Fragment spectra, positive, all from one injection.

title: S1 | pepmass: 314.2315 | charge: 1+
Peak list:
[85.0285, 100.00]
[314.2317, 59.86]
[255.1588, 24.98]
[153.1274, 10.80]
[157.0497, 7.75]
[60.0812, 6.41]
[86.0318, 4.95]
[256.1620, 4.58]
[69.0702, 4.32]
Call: Lipid CAR 10:1 (C17H32NO4, [M]+), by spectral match. The chain is known only by its carbons and double bonds. RT = 3.6 min.
Annotated peaks: 60.0812 = C3H10N+ | 85.0285 = C4H5O2+ | 153.1274 = C10H17O+ | 255.1588 = C14H23O4+ loss of C3H9N | 314.2317 = precursor

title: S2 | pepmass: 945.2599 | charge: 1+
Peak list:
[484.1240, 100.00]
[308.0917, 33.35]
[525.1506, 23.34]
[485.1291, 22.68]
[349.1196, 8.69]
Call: Not annotated. RT = 3.6 min

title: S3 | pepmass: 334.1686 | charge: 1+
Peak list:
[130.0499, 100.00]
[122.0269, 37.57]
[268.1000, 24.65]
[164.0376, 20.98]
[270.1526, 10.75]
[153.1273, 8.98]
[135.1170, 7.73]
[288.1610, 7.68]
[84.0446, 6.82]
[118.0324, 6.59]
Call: Ion C15H28NO5S+, likely [M+H]+ of C15H27NO5S; structure open. RT = 3.7 min.
Ranked candidates for C15H27NO5S [M+H]+: 12% CCCCCCCC(CC(=O)O)SCC(NC(C)=O)C(=O)O (in silico) | 6% CCCCCCCC(O)CC(=O)SCC(NC(C)=O)C(=O)O (in silico) | 82% something else
Annotated peaks: 84.0446 = C4H6NO+ | 118.0324 = C4H8NOS+ | 122.0269 = C3H8NO2S+ | 130.0499 = C5H8NO3+ | 135.1170 = C10H15+ | 153.1273 = C10H17O+ | 164.0376 = C5H10NO3S+ | 268.1000 = C13H18NO3S+ loss of C2H10O2 | 270.1526 = C14H24NO2S+ loss of CH2O2 + H2O

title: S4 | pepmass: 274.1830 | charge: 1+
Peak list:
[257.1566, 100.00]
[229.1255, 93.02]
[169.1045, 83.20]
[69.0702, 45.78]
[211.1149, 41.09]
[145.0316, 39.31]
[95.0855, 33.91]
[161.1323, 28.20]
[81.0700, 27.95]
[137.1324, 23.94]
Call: Composition C14H28NO2S+; not identified further. RT = 3.8 min.
Annotated peaks: 69.0702 = C5H9+ | 81.0700 = C6H9+ | 95.0855 = C7H11+ | 137.1324 = C10H17+ | 145.0316 = C6H9O2S+ | 161.1323 = C12H17+ | 169.1045 = C10H17S+ | 211.1149 = C12H19OS+ loss of C2H9NO | 229.1255 = C12H21O2S+ loss of C2H7N | 257.1566 = C14H25O2S+ loss of NH3

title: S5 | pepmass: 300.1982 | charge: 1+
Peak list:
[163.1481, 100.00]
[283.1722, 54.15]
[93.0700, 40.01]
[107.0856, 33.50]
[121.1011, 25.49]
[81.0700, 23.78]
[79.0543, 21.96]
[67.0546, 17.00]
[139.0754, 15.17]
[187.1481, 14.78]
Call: Composition C16H30NO2S+; not identified further. RT = 4.1 min.
Annotated peaks: 67.0546 = C5H7+ | 79.0543 = C6H7+ | 81.0700 = C6H9+ | 93.0700 = C7H9+ | 107.0856 = C8H11+ | 121.1011 = C9H13+ | 139.0754 = C8H11O2+ | 163.1481 = C12H19+ | 187.1481 = C14H19+ | 283.1722 = C16H27O2S+ loss of NH3

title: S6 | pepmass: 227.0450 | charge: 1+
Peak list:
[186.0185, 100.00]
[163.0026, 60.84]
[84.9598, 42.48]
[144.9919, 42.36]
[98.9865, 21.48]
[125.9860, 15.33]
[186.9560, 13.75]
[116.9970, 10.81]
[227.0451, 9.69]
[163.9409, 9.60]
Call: Unassigned. RT = 4.2 min

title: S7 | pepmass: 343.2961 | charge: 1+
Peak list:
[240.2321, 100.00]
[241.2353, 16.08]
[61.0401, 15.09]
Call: Composition C19H39N2O3+; not identified further. RT = 4.2 min.
Annotated peaks: 240.2321 = C15H30NO+

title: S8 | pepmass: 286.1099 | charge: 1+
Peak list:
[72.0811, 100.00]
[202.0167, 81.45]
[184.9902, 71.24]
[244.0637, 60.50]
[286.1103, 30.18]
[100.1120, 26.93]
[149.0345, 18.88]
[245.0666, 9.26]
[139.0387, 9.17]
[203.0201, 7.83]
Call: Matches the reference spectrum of probenecid. Formula C13H19NO4S, ion [M+H]+, structure CCCN(CCC)S(=O)(=O)c1ccc(C(=O)O)cc1. RT = 4.3 min.
Annotated peaks: 72.0811 = C4H10N+ | 100.1120 = C6H14N+ | 139.0387 = C7H7O3+ | 184.9902 = C7H5O4S+ | 202.0167 = C7H8NO4S+ loss of C6H12 | 244.0637 = C10H14NO4S+ loss of C3H6 | 286.1103 = precursor

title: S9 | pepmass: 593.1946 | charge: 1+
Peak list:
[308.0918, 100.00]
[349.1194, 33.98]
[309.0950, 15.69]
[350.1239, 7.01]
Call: [2M+Na]+ of C13H19NO4S: probenecid, CCCN(CCC)S(=O)(=O)c1ccc(C(=O)O)cc1. Another ion of the same compound would help confirm this. RT = 4.3 min

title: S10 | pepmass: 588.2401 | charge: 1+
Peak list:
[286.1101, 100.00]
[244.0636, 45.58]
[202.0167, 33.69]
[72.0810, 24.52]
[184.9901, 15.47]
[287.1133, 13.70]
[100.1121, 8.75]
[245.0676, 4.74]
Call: [2M+NH4]+ of C13H19NO4S: probenecid, CCCN(CCC)S(=O)(=O)c1ccc(C(=O)O)cc1. Likely class: Benzene and substituted derivatives. Another ion of the same compound would help confirm this. RT = 4.4 min.
Annotated peaks: 72.0810 = C4H10N+ | 100.1121 = C6H14N+ | 184.9901 = C7H5O4S+ | 202.0167 = C7H8NO4S+ | 244.0636 = C10H14NO4S+ | 286.1101 = C13H20NO4S+

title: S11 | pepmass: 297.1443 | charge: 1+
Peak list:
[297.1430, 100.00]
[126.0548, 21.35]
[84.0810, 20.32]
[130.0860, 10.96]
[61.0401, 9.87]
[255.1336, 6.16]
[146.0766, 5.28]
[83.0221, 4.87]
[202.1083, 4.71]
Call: Ion C14H21N2O5+, likely [M+H]+ of C14H20N2O5; structure open. RT = 4.4 min.
Ranked candidates: 7% CC(=O)NC(CCCCn1ccc(=O)c(O)c1C)C(=O)O as [M+H]+ (in silico) | 6% CC(=O)NC(CCCC[n+]1cc(O)cc(CO)c1)C(=O)O as [M]+ | 5% CC(=O)NC(CCCCn1cc(O)c(=O)cc1C)C(=O)O as [M+H]+ (in silico) | 82% something else
Annotated peaks: 84.0810 = C5H10N+ | 126.0548 = C6H8NO2+ | 130.0860 = C6H12NO2+ | 255.1336 = C12H19N2O4+ loss of C2H2O | 297.1430 = precursor

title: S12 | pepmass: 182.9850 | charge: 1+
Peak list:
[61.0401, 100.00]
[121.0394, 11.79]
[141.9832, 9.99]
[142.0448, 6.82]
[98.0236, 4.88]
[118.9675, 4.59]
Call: No annotation. RT = 4.6 min

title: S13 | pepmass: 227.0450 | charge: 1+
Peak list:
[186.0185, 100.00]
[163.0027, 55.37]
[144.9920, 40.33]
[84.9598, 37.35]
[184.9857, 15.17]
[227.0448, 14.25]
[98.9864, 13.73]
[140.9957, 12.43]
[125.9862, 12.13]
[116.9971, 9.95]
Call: No confident match or formula. RT = 4.7 min

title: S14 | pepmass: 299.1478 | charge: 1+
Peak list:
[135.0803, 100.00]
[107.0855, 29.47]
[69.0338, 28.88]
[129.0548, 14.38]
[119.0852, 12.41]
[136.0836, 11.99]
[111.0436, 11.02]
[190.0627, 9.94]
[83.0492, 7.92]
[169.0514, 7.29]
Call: Ion C15H23O6+, likely [M+H]+ of C15H22O6; structure open. RT = 4.8 min.
Ranked candidates for C15H22O6 [M+H]+: 14% Cc1ccc(C2OCC(O)C(C(O)C(O)CO)O2)cc1C | 11% Cc1ccc(C2OC(CO)C(O)C(C(O)CO)O2)cc1C | 5% Cc1ccc(C2OCC(O)C(C(O)C(O)CO)O2)c(C)c1 | 70% something else
Annotated peaks: 69.0338 = C4H5O+ | 83.0492 = C5H7O+ | 107.0855 = C8H11+ | 111.0436 = C6H7O2+ | 119.0852 = C9H11+ | 129.0548 = C6H9O3+ | 135.0803 = C9H11O+

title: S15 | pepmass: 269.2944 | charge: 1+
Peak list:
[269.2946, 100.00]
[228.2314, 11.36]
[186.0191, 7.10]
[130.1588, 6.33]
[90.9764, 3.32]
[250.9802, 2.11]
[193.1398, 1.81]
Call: Unknown. RT = 4.8 min

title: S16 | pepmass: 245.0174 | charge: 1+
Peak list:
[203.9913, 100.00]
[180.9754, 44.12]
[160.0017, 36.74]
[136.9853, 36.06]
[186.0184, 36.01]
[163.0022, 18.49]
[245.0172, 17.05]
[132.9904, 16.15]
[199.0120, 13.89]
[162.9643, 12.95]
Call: Unassigned. RT = 5.0 min

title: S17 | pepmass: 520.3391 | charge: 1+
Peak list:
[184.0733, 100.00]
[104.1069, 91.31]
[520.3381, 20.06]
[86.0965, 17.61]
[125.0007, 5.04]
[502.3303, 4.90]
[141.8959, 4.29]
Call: [M+H]+ of LPC 18:2, C26H50NO7P (rule-based lipid annotation). RT = 5.0 min.
Annotated peaks: 86.0965 = C5H12N+ | 104.1069 = C5H14NO+ | 125.0007 = C2H6O4P+ | 184.0733 = C5H15NO4P+ | 502.3303 = C26H49NO6P+ loss of H2O | 520.3381 = precursor

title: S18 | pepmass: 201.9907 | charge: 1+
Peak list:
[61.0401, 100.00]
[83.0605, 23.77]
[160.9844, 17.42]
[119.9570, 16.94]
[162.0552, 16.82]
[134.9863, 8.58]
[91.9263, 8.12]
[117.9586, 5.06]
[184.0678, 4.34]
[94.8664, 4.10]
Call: No confident match or formula. RT = 5.1 min

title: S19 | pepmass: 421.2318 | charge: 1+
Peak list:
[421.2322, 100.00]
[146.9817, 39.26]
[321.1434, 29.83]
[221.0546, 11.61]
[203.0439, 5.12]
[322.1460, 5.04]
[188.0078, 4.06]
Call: Ion C18H39NaO7P+, likely [M+Na]+ of C18H39O7P; structure open. Likely class: Organic phosphoric acids and derivatives. RT = 5.2 min.
Ranked candidates for C18H39O7P [M+Na]+: 17% Tri(butoxyethyl)phosphate, CCCCOCCOP(=O)(OCCOCCCC)OCCOCCCC | 83% something else
Annotated peaks: 146.9817 = C2H5NaO4P+ | 203.0439 = C6H13NaO4P+ | 221.0546 = C6H15NaO5P+ | 321.1434 = C12H27NaO6P+ | 421.2322 = precursor

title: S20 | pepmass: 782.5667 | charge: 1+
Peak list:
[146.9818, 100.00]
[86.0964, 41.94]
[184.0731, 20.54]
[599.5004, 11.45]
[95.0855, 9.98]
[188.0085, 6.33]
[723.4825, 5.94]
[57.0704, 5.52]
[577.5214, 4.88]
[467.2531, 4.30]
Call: Lipid PC 34:1 (C42H82NO8P, [M+Na]+); chains and positions are not fixed. RT = 5.5 min.
Annotated peaks: 57.0704 = C4H9+ | 86.0964 = C5H12N+ | 95.0855 = C7H11+ | 146.9818 = C2H5NaO4P+ | 188.0085 = C4H8NNaO4P+ | 467.2531 = C23H41NaO6P+

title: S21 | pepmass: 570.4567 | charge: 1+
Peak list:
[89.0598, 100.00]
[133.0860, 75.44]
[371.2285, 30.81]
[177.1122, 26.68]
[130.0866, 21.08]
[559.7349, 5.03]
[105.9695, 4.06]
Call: Composition C29H64NO9+; not identified further. RT = 5.5 min.
Annotated peaks: 89.0598 = C4H9O2+ | 133.0860 = C6H13O3+ | 177.1122 = C8H17O4+ | 371.2285 = C16H35O9+

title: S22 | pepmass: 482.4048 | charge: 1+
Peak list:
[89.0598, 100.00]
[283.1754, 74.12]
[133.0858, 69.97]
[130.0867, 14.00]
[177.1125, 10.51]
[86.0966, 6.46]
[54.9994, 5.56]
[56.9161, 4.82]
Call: Ion C25H56NO7+, likely [M+NH4]+ of C25H52O7; structure open. Likely class: Organooxygen compounds. RT = 5.5 min.
Ranked candidates for C25H52O7 [M+NH4]+: 28% CCCCCCCCCCCCCOCCOCCOCCOCCOCCOCCO | 6% CCCCCCCCCCCC(C)OCCOCCOCCOCCOCCOCCO (in silico) | 66% something else
Annotated peaks: 283.1754 = C12H27O7+

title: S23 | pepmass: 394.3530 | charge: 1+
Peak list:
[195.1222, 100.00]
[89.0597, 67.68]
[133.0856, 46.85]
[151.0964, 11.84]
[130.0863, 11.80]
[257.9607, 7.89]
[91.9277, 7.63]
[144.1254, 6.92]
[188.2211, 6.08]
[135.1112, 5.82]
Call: Ion C21H48NO5+, likely [M+NH4]+ of C21H44O5; structure open. Likely class: Organooxygen compounds. RT = 5.5 min.
Ranked candidates for C21H44O5 [M+NH4]+: 13% 2-[2-[2-(2-tridecoxyethoxy)ethoxy]ethoxy]ethanol, CCCCCCCCCCCCCOCCOCCOCCOCCO | 6% 2-[2-[2-(2-tridecan-7-yloxyethoxy)ethoxy]ethoxy]ethanol, CCCCCCC(CCCCCC)OCCOCCOCCOCCO | 4% CCCCCCCCCCCC(C)OCCOCCOCCOCCO (in silico) | 77% something else
Annotated peaks: 151.0964 = C6H15O4+ | 195.1222 = C8H19O5+

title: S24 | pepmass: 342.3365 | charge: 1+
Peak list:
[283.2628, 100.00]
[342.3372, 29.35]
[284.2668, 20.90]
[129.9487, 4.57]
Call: Composition C21H44NO2+; not identified further. RT = 5.9 min.
Annotated peaks: 283.2628 = C18H35O2+ loss of C3H9N | 342.3372 = precursor

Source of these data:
Organism: Rattus norvegicus
Instrument: Q Exactive
Preparation in this study: Thermo Q Exactive, C18 reversed-phase UHPLC, positive polarity LC-MS/MS, 5 uL injection.
Study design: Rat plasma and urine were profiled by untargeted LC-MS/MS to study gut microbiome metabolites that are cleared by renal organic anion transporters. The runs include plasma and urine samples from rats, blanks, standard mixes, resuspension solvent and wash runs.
This injection: material: urine; method: C18 RP-UHPLC, Q Exactive, positive mode
